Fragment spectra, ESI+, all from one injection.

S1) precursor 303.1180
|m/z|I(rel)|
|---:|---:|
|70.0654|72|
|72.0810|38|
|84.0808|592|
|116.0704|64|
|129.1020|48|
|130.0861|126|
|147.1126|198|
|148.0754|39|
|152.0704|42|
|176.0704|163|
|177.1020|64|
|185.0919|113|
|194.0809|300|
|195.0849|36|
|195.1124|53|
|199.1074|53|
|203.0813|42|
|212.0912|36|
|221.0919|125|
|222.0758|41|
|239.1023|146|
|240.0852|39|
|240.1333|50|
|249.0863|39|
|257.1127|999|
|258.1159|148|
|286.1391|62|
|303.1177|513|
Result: C12H19N2O7+; most likely C12H18N2O7 as [M+H]+. No structure assigned. Class: Carboxylic acids and derivatives. It comes off at 20 s.
Peak assignments: 303.1177 C12H19N2O7+ (precursor); 257.1127 C11H17N2O5+; 239.1023 C11H15N2O4+; 222.0758 C11H12NO4+; 221.0919 C11H13N2O3+; 203.0813 C11H11N2O2+; 199.1074 C9H15N2O3+; 195.1124 C10H15N2O2+; 194.0809 C10H12NO3+; 185.0919 C8H13N2O3+; 177.1020 C10H13N2O+; 176.0704 C10H10NO2+; 152.0704 C8H10NO2+; 147.1126 C6H15N2O2+; 130.0861 C6H12NO2+; 129.1020 C6H13N2O+; 116.0704 C5H10NO2+; 84.0808 C5H10N+; 70.0654 C4H8N+

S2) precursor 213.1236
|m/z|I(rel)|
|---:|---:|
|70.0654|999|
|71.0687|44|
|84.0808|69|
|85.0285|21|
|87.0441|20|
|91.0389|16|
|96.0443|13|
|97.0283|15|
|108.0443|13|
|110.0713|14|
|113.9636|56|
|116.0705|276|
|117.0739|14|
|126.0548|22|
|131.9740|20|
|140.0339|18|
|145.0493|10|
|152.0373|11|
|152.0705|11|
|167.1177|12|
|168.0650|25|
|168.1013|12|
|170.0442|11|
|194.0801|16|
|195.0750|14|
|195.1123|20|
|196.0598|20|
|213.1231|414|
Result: Ion formula C10H17N2O3+; adduct and structure open. Class: Carboxylic acids and derivatives. It comes off at 21 s.
Peak assignments: 213.1231 C10H17N2O3+ (precursor); 116.0705 C5H10NO2+; 84.0808 C5H10N+; 70.0654 C4H8N+

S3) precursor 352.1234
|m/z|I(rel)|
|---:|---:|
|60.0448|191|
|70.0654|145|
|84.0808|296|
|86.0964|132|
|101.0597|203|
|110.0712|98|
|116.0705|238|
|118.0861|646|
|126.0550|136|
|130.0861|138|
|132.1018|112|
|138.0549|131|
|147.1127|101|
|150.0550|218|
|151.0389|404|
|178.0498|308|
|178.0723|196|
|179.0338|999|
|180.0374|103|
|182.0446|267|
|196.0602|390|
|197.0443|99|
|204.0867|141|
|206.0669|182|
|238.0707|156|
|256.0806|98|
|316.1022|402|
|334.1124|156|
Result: Ion formula C13H22NO10+; adduct and structure open. It comes off at 22 s.
Peak assignments: 334.1124 C13H20NO9+; 316.1022 C13H18NO8+; 256.0806 C11H14NO6+; 238.0707 C11H12NO5+; 206.0669 C7H12NO6+; 204.0867 C8H14NO5+; 182.0446 C8H8NO4+; 179.0338 C9H7O4+; 178.0498 C9H8NO3+; 151.0389 C8H7O3+; 150.0550 C8H8NO2+; 138.0549 C7H8NO2+; 132.1018 C6H14NO2+; 130.0861 C6H12NO2+; 126.0550 C6H8NO2+; 118.0861 C5H12NO2+; 116.0705 C5H10NO2+; 101.0597 C5H9O2+; 86.0964 C5H12N+; 84.0808 C5H10N+; 70.0654 C4H8N+; 60.0448 C2H6NO+

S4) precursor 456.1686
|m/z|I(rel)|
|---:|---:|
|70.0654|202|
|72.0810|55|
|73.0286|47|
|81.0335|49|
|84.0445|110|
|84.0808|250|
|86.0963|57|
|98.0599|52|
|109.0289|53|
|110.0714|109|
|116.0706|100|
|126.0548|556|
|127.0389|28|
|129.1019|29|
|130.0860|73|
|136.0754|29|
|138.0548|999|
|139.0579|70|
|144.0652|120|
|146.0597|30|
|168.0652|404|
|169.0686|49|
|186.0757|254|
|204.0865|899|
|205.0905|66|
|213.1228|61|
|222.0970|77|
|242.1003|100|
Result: Ion formula C17H30NO13+; adduct and structure open. Class: Organooxygen compounds. It comes off at 39 s.
Peak assignments: 242.1003 C11H16NO5+; 222.0970 C8H16NO6+; 204.0865 C8H14NO5+; 186.0757 C8H12NO4+; 168.0652 C8H10NO3+; 144.0652 C6H10NO3+; 138.0548 C7H8NO2+; 130.0860 C6H12NO2+; 126.0548 C6H8NO2+; 116.0706 C5H10NO2+; 109.0289 C6H5O2+; 98.0599 C5H8NO+; 86.0963 C5H12N+; 84.0808 C5H10N+; 84.0445 C4H6NO+; 81.0335 C5H5O+; 73.0286 C3H5O2+; 72.0810 C4H10N+; 70.0654 C4H8N+

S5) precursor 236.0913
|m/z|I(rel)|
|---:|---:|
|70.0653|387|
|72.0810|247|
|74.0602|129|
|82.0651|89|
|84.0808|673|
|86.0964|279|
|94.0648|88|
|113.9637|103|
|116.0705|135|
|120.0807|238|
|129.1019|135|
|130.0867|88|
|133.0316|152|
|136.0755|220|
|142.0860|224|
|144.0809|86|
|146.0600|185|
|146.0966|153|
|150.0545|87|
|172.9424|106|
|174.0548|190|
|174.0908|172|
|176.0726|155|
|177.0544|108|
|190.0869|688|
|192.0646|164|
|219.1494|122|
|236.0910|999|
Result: C12H14NO4+; most likely C12H13NO4 as [M+H]+. No structure assigned. It comes off at 35 s.
Peak assignments: 236.0910 C12H14NO4+ (precursor); 192.0646 C10H10NO3+; 190.0869 C11H12NO2+; 177.0544 C10H9O3+; 174.0908 C11H12NO+; 174.0548 C10H8NO2+; 150.0545 C8H8NO2+; 146.0966 C10H12N+; 146.0600 C9H8NO+; 144.0809 C10H10N+; 136.0755 C8H10NO+; 120.0807 C8H10N+; 116.0705 C5H10NO2+; 94.0648 C6H8N+; 84.0808 C5H10N+; 82.0651 C5H8N+; 74.0602 C3H8NO+; 72.0810 C4H10N+; 70.0653 C4H8N+

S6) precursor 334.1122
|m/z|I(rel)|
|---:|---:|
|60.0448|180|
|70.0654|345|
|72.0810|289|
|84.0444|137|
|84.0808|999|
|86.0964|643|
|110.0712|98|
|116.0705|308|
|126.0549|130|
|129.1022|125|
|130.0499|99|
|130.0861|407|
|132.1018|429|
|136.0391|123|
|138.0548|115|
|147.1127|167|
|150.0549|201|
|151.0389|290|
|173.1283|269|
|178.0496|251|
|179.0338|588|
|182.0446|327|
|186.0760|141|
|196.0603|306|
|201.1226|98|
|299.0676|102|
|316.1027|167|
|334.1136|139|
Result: Ion formula C13H20NO9+; adduct and structure open. Co-elutes with S3, which gives this ion as a fragment: possibly formed in the source. It comes off at 22 s.
Peak assignments: 334.1136 C13H20NO9+ (precursor); 316.1027 C13H18NO8+; 196.0603 C9H10NO4+; 186.0760 C8H12NO4+; 182.0446 C8H8NO4+; 179.0338 C9H7O4+; 178.0496 C9H8NO3+; 151.0389 C8H7O3+; 150.0549 C8H8NO2+; 138.0548 C7H8NO2+; 136.0391 C7H6NO2+; 132.1018 C6H14NO2+; 130.0861 C6H12NO2+; 130.0499 C5H8NO3+; 126.0549 C6H8NO2+; 116.0705 C5H10NO2+; 86.0964 C5H12N+; 84.0808 C5H10N+; 84.0444 C4H6NO+; 72.0810 C4H10N+; 70.0654 C4H8N+; 60.0448 C2H6NO+

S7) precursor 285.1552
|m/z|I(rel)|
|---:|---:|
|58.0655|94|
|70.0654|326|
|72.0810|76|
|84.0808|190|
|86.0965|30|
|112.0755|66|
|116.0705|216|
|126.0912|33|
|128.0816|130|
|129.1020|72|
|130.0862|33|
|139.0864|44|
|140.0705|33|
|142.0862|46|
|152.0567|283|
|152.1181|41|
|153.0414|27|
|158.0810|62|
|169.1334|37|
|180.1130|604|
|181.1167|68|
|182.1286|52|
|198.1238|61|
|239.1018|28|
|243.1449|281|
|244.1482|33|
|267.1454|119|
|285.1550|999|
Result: C12H21N4O4+; most likely C12H20N4O4 as [M+H]+. No structure assigned. Class: Carboxylic acids and derivatives. It comes off at 26 s.
Peak assignments: 285.1550 C12H21N4O4+ (precursor); 267.1454 C12H19N4O3+; 243.1449 C10H19N4O3+; 239.1018 C11H15N2O4+; 198.1238 C9H16N3O2+; 182.1286 C9H16N3O+; 180.1130 C9H14N3O+; 169.1334 C9H17N2O+; 158.0810 C7H12NO3+; 153.0414 C5H5N4O2+; 152.1181 C8H14N3+; 142.0862 C7H12NO2+; 140.0705 C7H10NO2+; 139.0864 C7H11N2O+; 129.1020 C6H13N2O+; 128.0816 C5H10N3O+; 126.0912 C7H12NO+; 116.0705 C5H10NO2+; 112.0755 C6H10NO+; 86.0965 C5H12N+; 84.0808 C5H10N+; 72.0810 C4H10N+; 70.0654 C4H8N+; 58.0655 C3H8N+

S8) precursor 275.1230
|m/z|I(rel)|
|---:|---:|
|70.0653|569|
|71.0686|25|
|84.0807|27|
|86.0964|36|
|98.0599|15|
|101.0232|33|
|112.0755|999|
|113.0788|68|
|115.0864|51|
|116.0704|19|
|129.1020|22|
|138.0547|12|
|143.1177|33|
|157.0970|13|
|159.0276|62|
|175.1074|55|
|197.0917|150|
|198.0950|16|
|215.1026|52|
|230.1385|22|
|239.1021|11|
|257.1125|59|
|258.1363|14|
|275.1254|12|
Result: Level 3: related to the [M+H]+ ion of 2,5-Bis(acetylamino)pentanoic acid, CC(=O)NCCCC(NC(C)=O)C(=O)O, with +C2H2O2 (+58.0055 Da). Formula C11H18N2O6, [M+H]+. The scaffold is a hypothesis. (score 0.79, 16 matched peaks). It comes off at 27 s.
Peak assignments: 275.1254 C11H19N2O6+ (precursor); 257.1125 C11H17N2O5+; 215.1026 C9H15N2O4+; 197.0917 C9H13N2O3+; 175.1074 C7H15N2O3+; 157.0970 C7H13N2O2+; 143.1177 C7H15N2O+; 129.1020 C6H13N2O+; 116.0704 C5H10NO2+; 115.0864 C5H11N2O+; 112.0755 C6H10NO+; 98.0599 C5H8NO+; 86.0964 C5H12N+; 70.0653 C4H8N+

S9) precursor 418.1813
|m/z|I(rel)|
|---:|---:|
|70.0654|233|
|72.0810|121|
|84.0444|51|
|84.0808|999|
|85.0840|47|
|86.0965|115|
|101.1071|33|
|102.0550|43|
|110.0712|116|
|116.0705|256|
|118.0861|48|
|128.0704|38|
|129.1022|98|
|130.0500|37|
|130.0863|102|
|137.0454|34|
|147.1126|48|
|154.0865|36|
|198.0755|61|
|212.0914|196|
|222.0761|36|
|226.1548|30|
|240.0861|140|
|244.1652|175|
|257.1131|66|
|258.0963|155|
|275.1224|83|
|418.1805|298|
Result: C17H28N3O9+; most likely C17H27N3O9 as [M+H]+. No structure assigned. Class: Carboxylic acids and derivatives. It comes off at 29 s.
Peak assignments: 418.1805 C17H28N3O9+ (precursor); 275.1224 C11H19N2O6+; 258.0963 C11H16NO6+; 257.1131 C11H17N2O5+; 244.1652 C11H22N3O3+; 240.0861 C11H14NO5+; 212.0914 C10H14NO4+; 198.0755 C9H12NO4+; 147.1126 C6H15N2O2+; 130.0863 C6H12NO2+; 129.1022 C6H13N2O+; 118.0861 C5H12NO2+; 116.0705 C5H10NO2+; 110.0712 C5H8N3+; 102.0550 C4H8NO2+; 86.0965 C5H12N+; 84.0808 C5H10N+; 84.0444 C4H6NO+; 72.0810 C4H10N+; 70.0654 C4H8N+

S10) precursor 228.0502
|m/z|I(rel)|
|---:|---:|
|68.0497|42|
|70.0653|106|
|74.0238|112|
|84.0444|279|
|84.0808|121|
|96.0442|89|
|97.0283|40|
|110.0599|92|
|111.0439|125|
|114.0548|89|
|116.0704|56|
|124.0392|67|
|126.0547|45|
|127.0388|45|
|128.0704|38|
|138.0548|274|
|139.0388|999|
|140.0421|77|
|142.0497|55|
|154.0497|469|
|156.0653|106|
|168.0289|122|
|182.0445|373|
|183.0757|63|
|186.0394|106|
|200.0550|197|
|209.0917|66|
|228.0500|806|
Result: Ion formula C9H10NO6+; adduct and structure open. Class: Carboxylic acids and derivatives. It comes off at 33 s.
Peak assignments: 228.0500 C9H10NO6+ (precursor); 200.0550 C8H10NO5+; 186.0394 C7H8NO5+; 182.0445 C8H8NO4+; 168.0289 C7H6NO4+; 156.0653 C7H10NO3+; 154.0497 C7H8NO3+; 142.0497 C6H8NO3+; 139.0388 C7H7O3+; 138.0548 C7H8NO2+; 127.0388 C6H7O3+; 126.0547 C6H8NO2+; 124.0392 C6H6NO2+; 114.0548 C5H8NO2+; 111.0439 C6H7O2+; 110.0599 C6H8NO+; 96.0442 C5H6NO+; 84.0444 C4H6NO+; 74.0238 C2H4NO2+; 68.0497 C4H6N+

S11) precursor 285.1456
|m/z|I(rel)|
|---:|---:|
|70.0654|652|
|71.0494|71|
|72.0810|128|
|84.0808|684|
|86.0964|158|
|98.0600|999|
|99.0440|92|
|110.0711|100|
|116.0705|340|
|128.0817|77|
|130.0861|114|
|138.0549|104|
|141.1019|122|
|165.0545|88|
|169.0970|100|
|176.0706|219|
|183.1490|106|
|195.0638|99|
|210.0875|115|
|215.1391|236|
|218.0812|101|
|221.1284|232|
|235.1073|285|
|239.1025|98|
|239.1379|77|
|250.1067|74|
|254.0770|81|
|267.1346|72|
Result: Ion formula C13H21N2O5+; adduct and structure open. Class: Carboxylic acids and derivatives. It comes off at 34 s.
Peak assignments: 267.1346 C13H19N2O4+; 250.1067 C13H16NO4+; 239.1379 C12H19N2O3+; 239.1025 C11H15N2O4+; 235.1073 C12H15N2O3+; 221.1284 C12H17N2O2+; 218.0812 C12H12NO3+; 215.1391 C10H19N2O3+; 210.0875 C11H14O4+•; 195.0638 C10H11O4+; 183.1490 C10H19N2O+; 176.0706 C10H10NO2+; 169.0970 C8H13N2O2+; 165.0545 C9H9O3+; 141.1019 C7H13N2O+; 138.0549 C7H8NO2+; 130.0861 C6H12NO2+; 116.0705 C5H10NO2+; 99.0440 C5H7O2+; 98.0600 C5H8NO+; 86.0964 C5H12N+; 84.0808 C5H10N+; 72.0810 C4H10N+; 71.0494 C4H7O+; 70.0654 C4H8N+

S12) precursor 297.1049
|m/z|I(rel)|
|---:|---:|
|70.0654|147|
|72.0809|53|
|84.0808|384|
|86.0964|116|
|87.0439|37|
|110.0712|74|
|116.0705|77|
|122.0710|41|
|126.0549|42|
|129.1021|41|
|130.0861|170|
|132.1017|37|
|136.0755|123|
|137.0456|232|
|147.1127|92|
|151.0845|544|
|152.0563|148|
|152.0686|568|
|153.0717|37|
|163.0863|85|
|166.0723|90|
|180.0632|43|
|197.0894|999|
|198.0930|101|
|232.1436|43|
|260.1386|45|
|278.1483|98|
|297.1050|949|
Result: C11H18N2NaO6+; most likely C11H18N2O6 as [M+Na]+. No structure assigned. Class: Carboxylic acids and derivatives. It comes off at 26 s.
Peak assignments: 297.1050 C11H18N2NaO6+ (precursor); 197.0894 C7H14N2NaO3+; 180.0632 C7H11NNaO3+; 163.0863 C9H11N2O+; 152.0686 C6H11NNaO2+; 152.0563 C4H10NO5+; 151.0845 C6H12N2NaO+; 147.1127 C6H15N2O2+; 136.0755 C8H10NO+; 130.0861 C6H12NO2+; 129.1021 C6H13N2O+; 126.0549 C6H8NO2+; 116.0705 C5H10NO2+; 86.0964 C5H12N+; 84.0808 C5H10N+; 72.0809 C4H10N+; 70.0654 C4H8N+
Ranked candidates for C11H18N2O6 [M+Na]+: 0.12 CC(=O)NCCCC(NC(=O)CCC(=O)O)C(=O)O (in silico); 0.88 none of these

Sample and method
Organism or sample type: Mus musculus
MS platform: Q Exactive
Sample: material: feces; method: C18 UHPLC, Q Exactive, positive mode; strain: C57BL/6N
Title: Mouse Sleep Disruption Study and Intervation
